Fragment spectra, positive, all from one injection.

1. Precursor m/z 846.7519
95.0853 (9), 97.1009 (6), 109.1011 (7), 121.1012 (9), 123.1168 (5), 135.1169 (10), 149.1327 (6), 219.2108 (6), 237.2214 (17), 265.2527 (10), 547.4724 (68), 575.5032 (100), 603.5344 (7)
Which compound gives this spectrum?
[M+NH4]+ of TG 50:3, C53H96O6 (rule-based lipid annotation). Retention time: 27.0 min.

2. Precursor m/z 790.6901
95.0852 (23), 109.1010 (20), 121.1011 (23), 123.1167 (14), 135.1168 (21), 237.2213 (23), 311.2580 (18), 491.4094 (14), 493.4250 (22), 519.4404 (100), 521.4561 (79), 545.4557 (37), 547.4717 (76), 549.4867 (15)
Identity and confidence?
Lipid: TG 46:3 (C49H88O6, [M+NH4]+). Retention time: 26.2 min.

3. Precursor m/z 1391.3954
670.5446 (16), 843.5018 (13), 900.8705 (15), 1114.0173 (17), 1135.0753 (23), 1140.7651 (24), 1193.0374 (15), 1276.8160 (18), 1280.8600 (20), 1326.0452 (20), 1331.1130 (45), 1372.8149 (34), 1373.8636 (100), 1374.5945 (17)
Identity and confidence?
Unknown. Retention time: 26.3 min.

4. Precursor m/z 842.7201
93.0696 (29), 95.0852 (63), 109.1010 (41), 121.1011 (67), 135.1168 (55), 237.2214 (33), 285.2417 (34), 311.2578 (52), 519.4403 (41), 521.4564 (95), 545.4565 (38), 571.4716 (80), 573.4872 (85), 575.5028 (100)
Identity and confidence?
[M+NH4]+ of TG 50:5, C53H92O6 (rule-based lipid annotation). Only the total of carbons and double bonds is known. Retention time: 26.5 min.

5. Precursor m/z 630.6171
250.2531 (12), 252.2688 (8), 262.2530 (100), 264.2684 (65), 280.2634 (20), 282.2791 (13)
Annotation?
[M+H-H2O]+ of Cer 42:2;O2, C42H81NO3 (rule-based lipid annotation). Only the total of carbons and double bonds is known. Retention time: 24.5 min.

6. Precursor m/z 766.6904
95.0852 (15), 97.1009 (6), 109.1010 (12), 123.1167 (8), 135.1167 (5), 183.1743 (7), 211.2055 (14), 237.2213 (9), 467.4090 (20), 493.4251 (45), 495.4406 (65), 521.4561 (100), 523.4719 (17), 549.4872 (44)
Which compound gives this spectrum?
Lipid: TG 44:1 (C47H88O6, [M+NH4]+). Sum composition; the individual chains are not resolved. Retention time: 26.4 min.

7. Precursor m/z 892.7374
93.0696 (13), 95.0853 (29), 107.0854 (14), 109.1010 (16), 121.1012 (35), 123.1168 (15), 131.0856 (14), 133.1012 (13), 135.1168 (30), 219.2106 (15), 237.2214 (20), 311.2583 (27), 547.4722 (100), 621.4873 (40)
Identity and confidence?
Level 3: TG 54:8 | C57H94O6 | [M+NH4]+. Sum composition; the individual chains are not resolved. Retention time: 26.3 min.

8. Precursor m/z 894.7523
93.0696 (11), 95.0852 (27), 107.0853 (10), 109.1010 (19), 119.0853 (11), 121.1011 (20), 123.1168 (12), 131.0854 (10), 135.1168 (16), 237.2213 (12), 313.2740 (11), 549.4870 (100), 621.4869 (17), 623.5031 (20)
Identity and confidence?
Lipid: TG 54:7 (C57H96O6, [M+NH4]+). Sum composition; the individual chains are not resolved. Retention time: 26.8 min.

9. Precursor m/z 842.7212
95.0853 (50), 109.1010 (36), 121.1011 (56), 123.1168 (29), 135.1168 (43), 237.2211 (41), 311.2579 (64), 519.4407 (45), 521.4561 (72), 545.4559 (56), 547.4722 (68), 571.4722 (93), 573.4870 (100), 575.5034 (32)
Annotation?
Level 3: TG 50:5 | C53H92O6 | [M+NH4]+. Only the total of carbons and double bonds is known. Retention time: 26.3 min.

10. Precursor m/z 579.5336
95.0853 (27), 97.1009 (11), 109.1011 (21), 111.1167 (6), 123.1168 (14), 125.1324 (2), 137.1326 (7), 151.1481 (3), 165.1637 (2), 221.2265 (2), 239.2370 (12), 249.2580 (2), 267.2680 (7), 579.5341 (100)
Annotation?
The ion is C37H71O4+. Retention time: 24.1 min.

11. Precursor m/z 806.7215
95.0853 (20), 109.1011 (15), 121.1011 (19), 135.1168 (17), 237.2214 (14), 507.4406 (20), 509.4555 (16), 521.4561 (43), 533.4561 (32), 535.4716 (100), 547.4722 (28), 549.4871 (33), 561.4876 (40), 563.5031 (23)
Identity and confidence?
Lipid: TG 47:2 (C50H92O6, [M+NH4]+). Only the total of carbons and double bonds is known. Retention time: 26.9 min.

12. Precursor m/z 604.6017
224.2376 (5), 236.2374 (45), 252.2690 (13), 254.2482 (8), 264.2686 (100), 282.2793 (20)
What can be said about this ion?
Cer 40:1;O2, C40H79NO3, [M+H-H2O]+; ceramide by its class-specific fragments. Retention time: 24.4 min.

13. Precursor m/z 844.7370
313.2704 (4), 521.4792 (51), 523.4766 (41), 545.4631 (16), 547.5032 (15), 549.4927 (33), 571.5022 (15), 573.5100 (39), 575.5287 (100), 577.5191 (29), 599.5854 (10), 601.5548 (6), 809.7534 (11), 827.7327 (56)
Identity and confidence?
The ion is C53H98NO6+. Retention time: 26.9 min.

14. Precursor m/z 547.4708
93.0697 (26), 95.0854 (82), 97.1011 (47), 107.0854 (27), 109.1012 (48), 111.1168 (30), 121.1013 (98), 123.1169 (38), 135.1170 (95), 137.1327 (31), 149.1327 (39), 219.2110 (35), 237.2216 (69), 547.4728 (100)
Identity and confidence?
The ion is C35H63O4+. Retention time: 24.5 min.

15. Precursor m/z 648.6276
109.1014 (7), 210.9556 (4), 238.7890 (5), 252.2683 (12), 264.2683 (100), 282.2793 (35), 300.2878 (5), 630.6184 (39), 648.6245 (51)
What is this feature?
Head-group and chain ions give ceramide: Cer 18:1;O2/24:1, C42H81NO3, [M+H]+. Retention time: 24.3 min.

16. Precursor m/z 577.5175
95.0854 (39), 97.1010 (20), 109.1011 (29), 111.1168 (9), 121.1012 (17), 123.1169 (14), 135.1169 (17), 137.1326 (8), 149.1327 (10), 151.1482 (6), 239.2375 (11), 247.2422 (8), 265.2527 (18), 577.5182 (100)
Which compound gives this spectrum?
The ion is C37H69O4+. Retention time: 25.3 min.

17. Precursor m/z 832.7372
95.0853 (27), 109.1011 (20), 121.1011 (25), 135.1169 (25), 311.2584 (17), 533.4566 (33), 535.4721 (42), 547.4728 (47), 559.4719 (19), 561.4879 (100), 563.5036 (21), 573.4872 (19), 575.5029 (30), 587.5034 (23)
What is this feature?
[M+NH4]+ of TG 49:3, C52H94O6 (rule-based lipid annotation). Sum composition; the individual chains are not resolved. Retention time: 26.9 min.

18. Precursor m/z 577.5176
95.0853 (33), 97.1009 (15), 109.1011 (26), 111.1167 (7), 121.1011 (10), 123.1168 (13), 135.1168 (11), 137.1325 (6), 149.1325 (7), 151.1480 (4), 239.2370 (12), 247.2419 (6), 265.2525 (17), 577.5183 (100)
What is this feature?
The ion is C37H69O4+. Class: Glycerolipids. Retention time: 25.7 min.

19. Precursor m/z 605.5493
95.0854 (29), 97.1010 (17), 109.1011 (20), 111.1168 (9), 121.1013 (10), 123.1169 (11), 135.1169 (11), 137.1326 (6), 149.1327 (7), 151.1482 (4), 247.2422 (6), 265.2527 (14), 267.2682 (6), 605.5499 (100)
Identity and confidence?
The ion is C39H73O4+. Retention time: 24.1 min.

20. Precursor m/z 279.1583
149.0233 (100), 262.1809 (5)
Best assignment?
Likely formula C16H22O4 ([M+H]+, ion C16H23O4+). Class: Benzene and substituted derivatives. Retention time: 24.5 min.
Chance of each structure for C16H22O4 [M+H]+: Dibutyl phthalate, CCCCOC(=O)c1ccccc1C(=O)OCCCC 0.23; Diisobutyl phthalate, CC(C)COC(=O)c1ccccc1C(=O)OCC(C)C 0.07; Octyl hydrogen phthalate, CCCCCCCCOC(=O)c1ccccc1C(=O)O 0.05; other 0.65

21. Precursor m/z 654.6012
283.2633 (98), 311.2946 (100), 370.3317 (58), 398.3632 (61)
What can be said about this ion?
Best ion formula, uncertain: C40H80NO5+. Retention time: 24.2 min.

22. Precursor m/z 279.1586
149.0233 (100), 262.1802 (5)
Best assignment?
Likely formula C16H22O4 ([M+H]+, ion C16H23O4+). Class: Benzene and substituted derivatives. Retention time: 25.4 min.
Chance of each structure for C16H22O4 [M+H]+: Dibutyl phthalate, CCCCOC(=O)c1ccccc1C(=O)OCCCC 0.29; Diisobutyl phthalate, CC(C)COC(=O)c1ccccc1C(=O)OCC(C)C 0.08; Octyl hydrogen phthalate, CCCCCCCCOC(=O)c1ccccc1C(=O)O 0.06; MEHP, CCCCC(CC)COC(=O)c1ccccc1C(=O)O 0.06; other 0.51

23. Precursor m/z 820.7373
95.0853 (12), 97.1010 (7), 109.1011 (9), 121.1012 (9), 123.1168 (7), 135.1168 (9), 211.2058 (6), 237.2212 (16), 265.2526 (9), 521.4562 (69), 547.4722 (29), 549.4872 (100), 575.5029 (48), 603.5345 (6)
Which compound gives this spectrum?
[M+NH4]+ of TG 48:2, C51H94O6 (rule-based lipid annotation). Sum composition; the individual chains are not resolved. Retention time: 27.0 min.

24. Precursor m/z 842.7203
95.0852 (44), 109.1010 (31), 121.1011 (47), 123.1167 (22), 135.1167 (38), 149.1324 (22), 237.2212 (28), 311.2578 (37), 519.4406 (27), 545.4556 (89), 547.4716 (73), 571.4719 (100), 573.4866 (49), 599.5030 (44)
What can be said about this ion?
[M+NH4]+ of TG 50:5, C53H92O6 (rule-based lipid annotation). Retention time: 26.2 min.

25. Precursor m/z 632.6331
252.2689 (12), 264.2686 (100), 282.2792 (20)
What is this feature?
Cer 18:1;O2/24:0, C42H83NO3, [M+H-H2O]+; ceramide by its class-specific fragments. Retention time: 25.3 min.

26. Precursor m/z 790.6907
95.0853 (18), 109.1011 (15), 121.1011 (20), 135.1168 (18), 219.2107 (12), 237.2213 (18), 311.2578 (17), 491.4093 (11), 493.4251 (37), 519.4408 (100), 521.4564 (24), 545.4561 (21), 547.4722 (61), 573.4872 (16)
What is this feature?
triacylglycerol; TG 46:3; C49H88O6; [M+NH4]+. Sum composition; the individual chains are not resolved. Retention time: 26.1 min.

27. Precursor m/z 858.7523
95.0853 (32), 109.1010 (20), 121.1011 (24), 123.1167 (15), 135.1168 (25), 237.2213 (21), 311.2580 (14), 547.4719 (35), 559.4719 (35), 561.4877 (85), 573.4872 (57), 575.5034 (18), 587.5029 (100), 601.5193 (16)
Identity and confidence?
[M+NH4]+ of TG 51:4, C54H96O6 (rule-based lipid annotation). Retention time: 26.9 min.

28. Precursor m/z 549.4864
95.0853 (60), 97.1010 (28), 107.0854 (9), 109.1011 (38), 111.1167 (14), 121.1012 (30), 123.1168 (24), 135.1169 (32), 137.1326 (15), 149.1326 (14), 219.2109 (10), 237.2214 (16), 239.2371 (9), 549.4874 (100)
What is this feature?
The ion is C35H65O4+. Class: Glycerolipids. Retention time: 27.1 min.

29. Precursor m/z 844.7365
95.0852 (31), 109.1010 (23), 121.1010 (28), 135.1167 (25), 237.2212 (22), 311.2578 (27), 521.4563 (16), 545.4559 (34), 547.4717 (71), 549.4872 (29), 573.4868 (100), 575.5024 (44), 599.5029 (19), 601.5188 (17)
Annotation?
Level 3: TG 50:4 | C53H94O6 | [M+NH4]+. Sum composition; the individual chains are not resolved. Retention time: 26.7 min.

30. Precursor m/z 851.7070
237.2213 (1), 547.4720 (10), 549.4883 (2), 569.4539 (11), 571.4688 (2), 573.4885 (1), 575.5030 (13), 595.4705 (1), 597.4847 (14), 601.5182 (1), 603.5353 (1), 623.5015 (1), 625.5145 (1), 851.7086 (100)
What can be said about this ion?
Likely formula C53H96O6 ([M+Na]+, ion C53H96NaO6+). Class: Glycerolipids. Retention time: 27.0 min.

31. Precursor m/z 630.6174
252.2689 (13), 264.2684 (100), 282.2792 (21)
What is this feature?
The ion is C42H80NO2+. Retention time: 24.3 min.

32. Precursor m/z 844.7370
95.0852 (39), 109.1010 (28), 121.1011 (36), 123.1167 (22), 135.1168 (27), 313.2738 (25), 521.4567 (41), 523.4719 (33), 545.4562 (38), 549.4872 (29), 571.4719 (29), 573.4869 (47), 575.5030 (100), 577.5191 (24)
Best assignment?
Level 3: TG 50:4 | C53H94O6 | [M+NH4]+. Retention time: 26.9 min.

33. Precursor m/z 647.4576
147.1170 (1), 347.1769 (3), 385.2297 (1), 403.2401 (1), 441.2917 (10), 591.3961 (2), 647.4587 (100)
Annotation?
Likely formula C42H63O3P ([M+H]+, ion C42H64O3P+). Class: Benzene and substituted derivatives. Retention time: 24.7 min.
Chance of each structure for C42H63O3P [M+H]+: Irgafos 168, CC(C)(C)c1ccc(OP(Oc2ccc(C(C)(C)C)cc2C(C)(C)C)Oc2ccc(C(C)(C)C)cc2C(C)(C)C)c(C(C)(C)C)c1 0.42; tris(3,5-ditert-butylphenyl) phosphite, CC(C)(C)c1cc(OP(Oc2cc(C(C)(C)C)cc(C(C)(C)C)c2)Oc2cc(C(C)(C)C)cc(C(C)(C)C)c2)cc(C(C)(C)C)c1 0.03; other 0.55

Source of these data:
Species: Homo sapiens
MS platform: LTQ Orbitrap Velos
Study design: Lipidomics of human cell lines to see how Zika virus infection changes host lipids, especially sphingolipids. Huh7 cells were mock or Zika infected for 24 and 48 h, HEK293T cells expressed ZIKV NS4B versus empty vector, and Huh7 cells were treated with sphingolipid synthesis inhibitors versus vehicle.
Method: positive ion mode lipidomics, LC-MS/MS
Time: 24 h post infection
Strain: Huh7 cell line
Material: cultured cells (lipid extract)
Treatment: mock infection
Project: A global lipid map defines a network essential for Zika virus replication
